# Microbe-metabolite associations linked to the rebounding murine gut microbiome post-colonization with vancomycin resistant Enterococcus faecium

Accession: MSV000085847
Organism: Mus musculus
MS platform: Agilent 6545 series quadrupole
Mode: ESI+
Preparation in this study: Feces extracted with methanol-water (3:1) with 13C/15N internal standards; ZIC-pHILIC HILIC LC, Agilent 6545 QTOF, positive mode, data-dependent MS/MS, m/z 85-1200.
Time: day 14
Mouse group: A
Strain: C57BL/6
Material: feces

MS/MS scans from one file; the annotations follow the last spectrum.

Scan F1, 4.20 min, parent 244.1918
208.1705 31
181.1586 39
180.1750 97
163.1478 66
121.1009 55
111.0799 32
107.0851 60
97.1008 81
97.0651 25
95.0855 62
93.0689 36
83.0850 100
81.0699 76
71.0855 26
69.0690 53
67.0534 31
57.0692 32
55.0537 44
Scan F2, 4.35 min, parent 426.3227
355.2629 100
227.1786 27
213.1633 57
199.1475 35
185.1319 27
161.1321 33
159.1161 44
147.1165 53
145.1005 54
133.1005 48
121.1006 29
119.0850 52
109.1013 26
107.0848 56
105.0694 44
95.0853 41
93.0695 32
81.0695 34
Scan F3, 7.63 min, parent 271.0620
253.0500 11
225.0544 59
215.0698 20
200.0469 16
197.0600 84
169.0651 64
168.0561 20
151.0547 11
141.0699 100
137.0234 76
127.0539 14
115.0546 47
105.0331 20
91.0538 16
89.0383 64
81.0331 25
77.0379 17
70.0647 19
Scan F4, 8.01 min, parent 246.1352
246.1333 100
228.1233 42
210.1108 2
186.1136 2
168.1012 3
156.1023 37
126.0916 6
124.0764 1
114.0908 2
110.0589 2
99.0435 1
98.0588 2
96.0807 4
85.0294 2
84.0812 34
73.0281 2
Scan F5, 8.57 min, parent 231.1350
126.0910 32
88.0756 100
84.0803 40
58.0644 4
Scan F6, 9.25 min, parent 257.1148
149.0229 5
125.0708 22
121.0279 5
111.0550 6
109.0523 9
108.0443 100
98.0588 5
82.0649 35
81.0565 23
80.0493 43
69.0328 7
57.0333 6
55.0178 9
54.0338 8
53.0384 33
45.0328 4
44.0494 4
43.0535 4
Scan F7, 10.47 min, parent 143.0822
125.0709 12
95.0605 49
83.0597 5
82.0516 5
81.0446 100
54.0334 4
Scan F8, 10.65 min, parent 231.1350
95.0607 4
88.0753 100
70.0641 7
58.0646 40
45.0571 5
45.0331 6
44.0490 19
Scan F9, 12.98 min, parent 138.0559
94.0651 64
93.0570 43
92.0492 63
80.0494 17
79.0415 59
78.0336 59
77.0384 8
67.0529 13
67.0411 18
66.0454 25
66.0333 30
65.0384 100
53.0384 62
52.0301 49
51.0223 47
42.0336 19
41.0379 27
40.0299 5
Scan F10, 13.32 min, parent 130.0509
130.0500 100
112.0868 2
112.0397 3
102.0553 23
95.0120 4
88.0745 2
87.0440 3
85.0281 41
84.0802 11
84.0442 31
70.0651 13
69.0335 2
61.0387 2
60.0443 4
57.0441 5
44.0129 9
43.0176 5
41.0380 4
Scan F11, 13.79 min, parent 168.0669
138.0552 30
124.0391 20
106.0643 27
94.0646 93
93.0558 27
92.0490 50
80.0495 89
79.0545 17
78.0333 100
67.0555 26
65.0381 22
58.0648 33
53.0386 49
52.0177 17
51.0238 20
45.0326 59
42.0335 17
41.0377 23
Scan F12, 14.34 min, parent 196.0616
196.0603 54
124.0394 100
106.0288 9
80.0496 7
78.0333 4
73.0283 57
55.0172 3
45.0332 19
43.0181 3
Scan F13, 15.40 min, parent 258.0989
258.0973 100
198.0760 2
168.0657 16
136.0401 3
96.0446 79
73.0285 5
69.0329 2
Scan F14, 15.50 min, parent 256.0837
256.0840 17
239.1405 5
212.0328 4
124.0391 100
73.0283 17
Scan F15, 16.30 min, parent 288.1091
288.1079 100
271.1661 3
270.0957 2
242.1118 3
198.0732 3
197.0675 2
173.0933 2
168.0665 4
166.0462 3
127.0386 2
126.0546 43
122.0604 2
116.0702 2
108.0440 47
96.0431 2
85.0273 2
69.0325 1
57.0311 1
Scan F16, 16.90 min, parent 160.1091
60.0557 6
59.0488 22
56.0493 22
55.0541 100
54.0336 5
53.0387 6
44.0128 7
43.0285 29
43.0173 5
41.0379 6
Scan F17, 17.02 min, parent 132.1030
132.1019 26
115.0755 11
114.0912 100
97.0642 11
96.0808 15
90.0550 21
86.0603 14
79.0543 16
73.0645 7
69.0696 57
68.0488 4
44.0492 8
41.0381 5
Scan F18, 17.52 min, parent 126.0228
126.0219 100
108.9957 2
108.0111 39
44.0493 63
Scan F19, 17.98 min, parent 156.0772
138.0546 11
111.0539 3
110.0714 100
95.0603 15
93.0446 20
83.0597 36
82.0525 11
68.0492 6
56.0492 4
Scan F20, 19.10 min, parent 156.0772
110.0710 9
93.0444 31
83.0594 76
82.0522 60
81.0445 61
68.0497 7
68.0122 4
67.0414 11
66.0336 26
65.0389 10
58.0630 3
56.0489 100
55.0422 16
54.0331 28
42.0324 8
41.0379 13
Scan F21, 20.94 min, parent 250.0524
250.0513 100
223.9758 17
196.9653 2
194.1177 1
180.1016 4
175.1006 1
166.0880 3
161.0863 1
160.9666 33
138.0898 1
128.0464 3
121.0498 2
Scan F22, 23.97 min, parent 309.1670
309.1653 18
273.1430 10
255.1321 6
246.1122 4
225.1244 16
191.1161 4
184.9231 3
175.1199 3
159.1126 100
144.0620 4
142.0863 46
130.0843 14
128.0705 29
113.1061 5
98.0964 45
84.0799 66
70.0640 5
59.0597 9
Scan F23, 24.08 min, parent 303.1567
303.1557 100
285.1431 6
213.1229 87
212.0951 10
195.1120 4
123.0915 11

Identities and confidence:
F1 (244.1918): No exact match. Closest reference: Brassylic acid, O=C(O)CCCCCCCCCCCC(=O)O ([M+H]+ 245.1747), shifted by -0.9840 (+HN -O). (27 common, 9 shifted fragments) Likely C13H25NO3, observed as [M+H]+. Likely change: O replaced by NH (such as acid to amide). Treat the relationship as a lead only.
Peak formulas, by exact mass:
  55.0537 C4H7+
  57.0692 C4H9+
  67.0534 C5H7+
  69.0690 C5H9+
  71.0855 C5H11+
  81.0699 C6H9+
  83.0850 C6H11+
  93.0689 C7H9+
  95.0855 C7H11+
  97.0651 C6H9O+
  97.1008 C7H13+
  107.0851 C8H11+
  111.0799 C7H11O+
  121.1009 C9H13+
  163.1478 C12H19+ (loss of CH7NO3)
  180.1750 C12H22N+ (loss of CH2O2 + H2O)
  181.1586 C12H21O+ (loss of CH5NO2)
F2 (426.3227): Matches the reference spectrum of cholic acid. Formula C24H40O5, ion [M+NH4]+, structure CC(CCC(=O)O)C1CCC2C3C(O)CC4CC(O)CCC4(C)C3CC(O)C12C. Compound class: Lipids and lipid-like molecules / Steroids and steroid derivatives.
Peak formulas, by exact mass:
  81.0695 C6H9+
  93.0695 C7H9+
  95.0853 C7H11+
  105.0694 C8H9+
  107.0848 C8H11+
  109.1013 C8H13+
  119.0850 C9H11+
  121.1006 C9H13+
  133.1005 C10H13+
  145.1005 C11H13+
  147.1165 C11H15+
  159.1161 C12H15+
  161.1321 C12H17+
  185.1319 C14H17+
  199.1475 C15H19+
  213.1633 C16H21+
  227.1786 C17H23+
  355.2629 C24H35O2+ (loss of H9NO3)
F3 (271.0620): [M+H]+, C15H10O5, c1c(-c2ccc(O)c(O)c2)oc2cc(O)ccc2c1=O, 7,3',4'-Trihydroxyflavone [level 2] The isomer sulfuretin (O=C1C(=Cc2ccc(O)c(O)c2)Oc2cc(O)ccc21) fits about as well. Belongs to Phenylpropanoids and polyketides / Flavonoids.
Peak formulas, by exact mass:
  77.0379 C6H5+
  81.0331 C5H5O+
  89.0383 C7H5+
  91.0538 C7H7+
  105.0331 C7H5O+
  115.0546 C9H7+
  127.0539 C10H7+
  137.0234 C7H5O3+
  141.0699 C11H9+
  151.0547 C12H7+
  168.0561 C12H8O+•
  169.0651 C12H9O+
  197.0600 C13H9O2+ (loss of C2H2O3)
  200.0469 C12H8O3+•
  215.0698 C13H11O3+ (loss of C2O2)
  225.0544 C14H9O3+ (loss of CH2O2)
  253.0500 C15H9O4+ (loss of H2O)
F4 (246.1352): Composition C11H20NO5+; not identified further.
Peak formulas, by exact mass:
  73.0281 C3H5O2+
  84.0812 C5H10N+
  96.0807 C6H10N+
  126.0916 C7H12NO+
  156.1023 C8H14NO2+ (loss of C3H6O3)
  168.1012 C9H14NO2+ (loss of C2H6O3)
  228.1233 C11H18NO4+ (loss of H2O)
  246.1333 precursor
F5 (231.1350): C10H19N2O4+; most likely C10H18N2O4 as [M+H]+. No structure assigned. Class: Carboxylic acids and derivatives.
Peak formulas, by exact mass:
  58.0644 C3H8N+
  84.0803 C5H10N+
  88.0756 C4H10NO+
  126.0910 C7H12NO+
F6 (257.1148): Composition C11H17N2O5+; not identified further.
Peak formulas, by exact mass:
  44.0494 C2H6N+
  45.0328 C2H5O+
  53.0384 C4H5+
  54.0338 C3H4N+
  55.0178 C3H3O+
  57.0333 C3H5O+
  69.0328 C4H5O+
  80.0493 C5H6N+
  82.0649 C5H8N+
  108.0443 C6H6NO+
  111.0550 C5H7N2O+
  121.0279 C7H5O2+
  125.0708 C6H9N2O+
  149.0229 C8H5O3+
Ranked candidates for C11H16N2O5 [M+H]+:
  1-(beta-Ribofuranosyl)-1,4-dihydronicotinamide, NC(=O)C1=CN(C2OC(CO)C(O)C2O)C=CC1, p=0.48
  something else, p=0.52
F7 (143.0822): Composition C6H11N2O2+; not identified further.
Peak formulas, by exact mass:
  81.0446 C4H5N2+ (loss of C2H6O2)
  83.0597 C4H7N2+ (loss of C2H4O2)
  95.0605 C5H7N2+ (loss of CH4O2)
  125.0709 C6H9N2O+ (loss of H2O)
F8 (231.1350): C10H19N2O4+; most likely C10H18N2O4 as [M+H]+. No structure assigned. Class: Carboxylic acids and derivatives.
Peak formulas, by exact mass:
  44.0490 C2H6N+
  45.0331 C2H5O+
  58.0646 C3H8N+
  70.0641 C4H8N+
  88.0753 C4H10NO+
  95.0607 C5H7N2+
F9 (138.0559): Composition C7H8NO2+; not identified further. Class: Pyridines and derivatives.
Peak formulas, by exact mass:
  41.0379 C3H5+ (loss of C4H3NO2)
  42.0336 C2H4N+ (loss of C5H4O2)
  51.0223 C4H3+ (loss of C3H5NO2)
  53.0384 C4H5+ (loss of C3H3NO2)
  65.0384 C5H5+ (loss of C2H3NO2)
  66.0333 C4H4N+ (loss of C3H4O2)
  77.0384 C6H5+ (loss of CH3NO2)
  78.0336 C5H4N+ (loss of C2H4O2)
  79.0415 C5H5N+•
  80.0494 C5H6N+ (loss of C2H2O2)
  92.0492 C6H6N+ (loss of CH2O2)
  93.0570 C6H7N+•
  94.0651 C6H8N+ (loss of CO2)
F10 (130.0509): Composition C5H8NO3+; not identified further.
Peak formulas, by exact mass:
  41.0380 C3H5+ (loss of C2H3NO3)
  43.0176 C2H3O+ (loss of C3H5NO2)
  44.0129 CH2NO+ (loss of C4H6O2)
  60.0443 C2H6NO+ (loss of C3H2O2)
  69.0335 C4H5O+ (loss of CH3NO2)
  84.0442 C4H6NO+ (loss of CH2O2)
  85.0281 C4H5O2+ (loss of CH3NO)
  87.0440 C4H7O2+ (loss of HNCO)
  95.0120 C5H3O2+ (loss of H2O + NH3)
  102.0553 C4H8NO2+ (loss of CO)
  112.0397 C5H6NO2+ (loss of H2O)
  130.0500 precursor
F11 (168.0669): Composition C8H10NO3+; not identified further.
Peak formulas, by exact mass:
  41.0377 C3H5+
  42.0335 C2H4N+
  45.0326 C2H5O+
  51.0238 C4H3+
  52.0177 C3H2N+
  53.0386 C4H5+
  65.0381 C5H5+
  78.0333 C5H4N+ (loss of C3H6O3)
  79.0545 C6H7+ (loss of C2H3NO3)
  80.0495 C5H6N+ (loss of C3H4O3)
  92.0490 C6H6N+ (loss of C2H4O3)
  94.0646 C6H8N+ (loss of C2H2O3)
  106.0643 C7H8N+ (loss of CH2O3)
  124.0391 C6H6NO2+ (loss of C2H4O)
  138.0552 C7H8NO2+ (loss of CH2O)
F12 (196.0616): Composition C9H10NO4+; not identified further. Class: Pyridines and derivatives.
Peak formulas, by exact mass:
  45.0332 C2H5O+
  73.0283 C3H5O2+
  78.0333 C5H4N+
  80.0496 C5H6N+
  106.0288 C6H4NO+ (loss of C3H6O3)
  124.0394 C6H6NO2+ (loss of C3H4O2)
  196.0603 precursor
F13 (258.0989): Ion C11H16NO6+; neutral C11H15NO6, RDBE 5; structure open.
Peak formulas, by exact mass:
  73.0285 C3H5O2+
  96.0446 C5H6NO+
  168.0657 C8H10NO3+ (loss of C3H6O3)
  258.0973 precursor
F14 (256.0837): Composition C11H14NO6+; not identified further. Class: Organooxygen compounds.
Peak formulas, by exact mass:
  73.0283 C3H5O2+
  124.0391 C6H6NO2+
  256.0840 precursor
Ranked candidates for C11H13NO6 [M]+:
  ribosylnicotinic acid, O=C([O-])c1ccc[n+](C2OC(CO)C(O)C2O)c1, p=0.48
  something else, p=0.52
F15 (288.1091): C12H18NO7+; most likely C12H17NO7 as [M+H]+. No structure assigned.
Peak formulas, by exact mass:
  85.0273 C4H5O2+
  108.0440 C6H6NO+
  116.0702 C5H10NO2+
  122.0604 C7H8NO+
  126.0546 C6H8NO2+
  288.1079 precursor
F16 (160.1091): C6H14N3O2+; most likely C6H13N3O2 as [M+H]+. No structure assigned.
Peak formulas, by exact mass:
  41.0379 C3H5+
  43.0173 C2H3O+
  44.0128 CH2NO+
  53.0387 C4H5+
  54.0336 C3H4N+
  55.0541 C4H7+
  56.0493 C3H6N+
  59.0488 C3H7O+
Ranked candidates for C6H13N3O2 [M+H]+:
  delta-guanidinovaleric acid, N=C(N)NCCCCC(=O)O, p=0.29
  something else, p=0.71
F17 (132.1030): Formula C6H13NO2, ion [M+H]+. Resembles Aminocaproic acid (NCCCCCC(=O)O) but not peak for peak; possibly an isomer. Compound class: Lipids and lipid-like molecules / Fatty Acyls.
Peak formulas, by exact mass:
  41.0381 C3H5+ (loss of C3H9NO2)
  68.0488 C4H6N+ (loss of C2H8O2)
  69.0696 C5H9+ (loss of CH5NO2)
  73.0645 C4H9O+ (loss of C2H5NO)
  79.0543 C6H7+ (loss of 2 H2O + NH3)
  96.0808 C6H10N+ (loss of 2 H2O)
  97.0642 C6H9O+ (loss of H2O + NH3)
  114.0912 C6H12NO+ (loss of H2O)
  115.0755 C6H11O2+ (loss of NH3)
  132.1019 precursor
F18 (126.0228): Neutral formula C2H7NO3S ([M+H]+); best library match Taurine, SMILES NCCS(=O)(=O)O. (Organic sulfonic acids and derivatives).
Peak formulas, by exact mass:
  44.0493 C2H6N+ (loss of H2O3S)
  108.0111 C2H6NO2S+ (loss of H2O)
  108.9957 C2H5O3S+ (loss of NH3)
  126.0219 precursor
F19 (156.0772): histidine, C6H9N3O2, [M+H]+, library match (level 2). SMILES NC(Cc1c[nH]cn1)C(=O)O. (Organic acids and derivatives > Carboxylic acids and derivatives).
Peak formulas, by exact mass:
  56.0492 C3H6N+
  68.0492 C4H6N+ (loss of C2H4N2O2)
  83.0597 C4H7N2+ (loss of C2H3NO2)
  93.0446 C5H5N2+ (loss of CH5NO2)
  95.0603 C5H7N2+ (loss of CH3NO2)
  110.0714 C5H8N3+ histidine immonium
F20 (156.0772): [M+H]+, C6H9N3O2, c1(CC(N)C(=O)O)c[nH]cn1, histidine [level 2]. Compound class: Organic acids and derivatives > Carboxylic acids and derivatives.
Peak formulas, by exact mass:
  54.0331 C3H4N+
  56.0489 C3H6N+
  66.0336 C4H4N+ (loss of C2H6N2O2)
  68.0497 C4H6N+ (loss of C2H4N2O2)
  81.0445 C4H5N2+ (loss of C2H5NO2)
  83.0594 C4H7N2+ (loss of C2H3NO2)
  93.0444 C5H5N2+ (loss of CH5NO2)
  110.0710 C5H8N3+ histidine immonium
F21 (250.0524): Composition C7H17KNO4S+; not identified further. Another ion of the same compound would help confirm this.
Peak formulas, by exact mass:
  121.0498 C4H9O4+
  128.0464 C4H11KNO+
  160.9666 C3H6KO3S+ (loss of C4H11NO)
  250.0513 precursor
F22 (309.1670): C12H25N2O7+; most likely C12H24N2O7 as [M+H]+. No structure assigned. Class: Carboxylic acids and derivatives.
Peak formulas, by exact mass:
  59.0597 C2H7N2+
  84.0799 C5H10N+
  98.0964 C6H12N+
  128.0705 C6H10NO2+
  142.0863 C7H12NO2+
  159.1126 C7H15N2O2+
  309.1653 precursor
Ranked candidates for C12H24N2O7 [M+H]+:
  fructosyl-lysine, NC(CCCCNCC(=O)C(O)C(O)C(O)CO)C(=O)O, p=0.27
  e-Fructoselysine, NC(CCCCNCC1(O)OC(CO)C(O)C1O)C(=O)O, p=0.04
  NC(CCCCNCC1(O)OCC(O)C(O)C1O)C(=O)O, p=0.04
  NCCCCC(NCC1(O)OC(CO)C(O)C1O)C(=O)O, p=0.03
  something else, p=0.62
F23 (303.1567): C13H23N2O6+; most likely C13H22N2O6 as [M+H]+. No structure assigned.
Peak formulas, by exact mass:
  123.0915 C7H11N2+
  195.1120 C10H15N2O2+
  213.1229 C10H17N2O3+ (loss of C3H6O3)
  285.1431 C13H21N2O5+ (loss of H2O)
  303.1557 precursor
Ranked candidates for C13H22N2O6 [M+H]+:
  Palythinol, COC1=C(NC(C)CO)CC(O)(CO)CC1=NCC(=O)O, p=0.16
  COC1=C(NCCO)CC(O)(CO)CC1=[N+](C)CC(=O)[O-], p=0.06
  something else, p=0.78
